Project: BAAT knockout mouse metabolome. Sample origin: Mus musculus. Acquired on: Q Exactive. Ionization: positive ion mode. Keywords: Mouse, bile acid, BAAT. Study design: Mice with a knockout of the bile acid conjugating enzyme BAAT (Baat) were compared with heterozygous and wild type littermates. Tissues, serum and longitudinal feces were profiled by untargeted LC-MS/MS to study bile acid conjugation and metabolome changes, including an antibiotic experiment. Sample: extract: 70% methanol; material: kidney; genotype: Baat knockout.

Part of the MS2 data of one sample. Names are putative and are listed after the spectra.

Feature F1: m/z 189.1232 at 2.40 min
HIGH [over 50%]: 86.0963 [C5H12N+]
MID [10 to 50%]: 55.0545 [C4H7+] 97.1011 [C7H13+ (CH4N2O3 lost)] 120.9647 121.9725 125.0960 132.1019 [C6H14NO2+ (C2H3NO lost)] 143.1180 [C7H15N2O+ (CH2O2 lost)]
LOW [up to 10%]: 83.0851 [C6H11+] 138.8666
Feature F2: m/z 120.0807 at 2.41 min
HIGH [over 50%]: 120.0806 [C8H10N+ precursor]
MID [10 to 50%]: 102.0913 103.0540 [C8H7+ (NH3 lost)]
LOW [up to 10%]: 51.9394 74.0598 92.0494 [C6H6N+ (C2H4 lost)] 93.0697 [C7H9+ (HCN lost)] 101.0449
Feature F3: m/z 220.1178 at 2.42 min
HIGH [over 50%]: 90.0548 [C3H8NO2+]
MID [10 to 50%]: 72.0443 [C3H6NO+] 98.0235 [C4H4NO2+] 116.0340 [C4H6NO3+ from *C(=O)NCCC(=O)O] 124.0757 [C7H10NO+ (C2H8O4 lost)] 184.0966 [C9H14NO3+ (2 H2O lost)] 202.1071 [C9H16NO4+ (H2O lost)] 220.1175 [C9H18NO5+ precursor]
LOW [up to 10%]: 85.0648 [C5H9O+] 103.0751 [C5H11O2+ from *C(O)C(C)(C)CO]
Feature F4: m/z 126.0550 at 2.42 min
HIGH [over 50%]: 108.0443 [C6H6NO+ (H2O lost)] 126.0549 [C6H8NO2+ precursor]
MID [10 to 50%]: 80.0493 [C5H6N+ (CH2O2 lost)] 84.9596
LOW [up to 10%]: 55.0545 [C4H7+ (C2HNO2 lost)] 70.0651 [C4H8N+ (C2O2 lost)] 81.0335 [C5H5O+ (CH3NO lost)] 84.0443 [C4H6NO+ (C2H2O lost)] 89.9398 98.0599 [C5H8NO+ (CO lost)]
Feature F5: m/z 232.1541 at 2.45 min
HIGH [over 50%]: 85.0283 [C4H5O2+]
MID [10 to 50%]: 173.0807 [C8H13O4+ (C3H9N lost)] 232.1539 [C11H22NO4+ precursor]
LOW [up to 10%]: 60.0810 [C3H10N+]
Feature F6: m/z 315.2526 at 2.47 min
HIGH [over 50%]: 139.1118 [C9H15O+] 203.1276 [C10H19O4+]
MID [10 to 50%]: 55.0544 [C4H7+] 69.0699 [C5H9+] 81.0698 [C6H9+] 93.0697 [C7H9+] 95.0856 [C7H11+] 97.1011 [C7H13+] 121.1011 [C9H13+] 259.1896 [C14H27O4+ from *OC(=O)CCCCCCCCC(=O)OCCCC]
Feature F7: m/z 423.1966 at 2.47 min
HIGH [over 50%]: 86.0963 [C5H12N+]
MID [10 to 50%]: 69.0701 [C5H9+] 84.0446 [C4H6NO+] 405.1865 [C17H29N2O9+ (H2O lost)]
LOW [up to 10%]: 67.0017 [H3O4+] 84.0808 [C5H10N+] 130.0502 [C5H8NO3+] 198.1120 [C10H16NO3+] 276.1431 [C12H22NO6+] 423.2020
Feature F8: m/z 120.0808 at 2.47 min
HIGH [over 50%]: 120.0807 [C8H10N+ precursor]
MID [10 to 50%]: 102.0912 103.0541 [C8H7+ (NH3 lost)]
LOW [up to 10%]: 58.9674 64.0891 92.0490 [C6H6N+ (C2H4 lost)] 93.0699 [C7H9+ (HCN lost)] 97.0094

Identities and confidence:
F1 (189.1232): C8H17N2O3+; most likely C8H16N2O3 as [M+H]+. No structure assigned. Likely class: Carboxylic acids and derivatives. Confidence 0.92.
Chance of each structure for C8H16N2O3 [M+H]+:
- Gly-Ile, CCC(C)C(NC(=O)CN)C(=O)O 0.15
- Gly-Leu, CC(C)CC(NC(=O)CN)C(=O)O 0.12
- none of these 0.73
F2 (120.0807): The ion is C8H10N+.
F3 (220.1178): Neutral formula C9H17NO5 ([M+H]+); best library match pantothenic acid, SMILES CC(C)(CO)C(O)C(=O)NCCC(=O)O.
F4 (126.0550): C6H8NO2+; most likely C6H7NO2 as [M+H]+. No structure assigned. Confidence 0.92.
Chance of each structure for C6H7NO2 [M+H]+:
- 4-Aminocatechol, Nc1ccc(O)c(O)c1 0.13
- 3-aminobenzene-1,2-diol, Nc1cccc(O)c1O 0.03
- 4-aminobenzene-1,3-diol, Nc1ccc(O)cc1O 0.03
- none of these 0.81
F5 (232.1541): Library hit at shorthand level: CAR 4:0 | C11H22NO4 | [M]+.
F6 (315.2526): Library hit: Dibutyl sebacate; C18H34O4; [M+H]+; CCCCOC(=O)CCCCCCCCC(=O)OCCCC.
F7 (423.1966): C17H31N2O10+; most likely C17H30N2O10 as [M+H]+. No structure assigned.
F8 (120.0808): The ion is C8H10N+. Confidence 0.99.
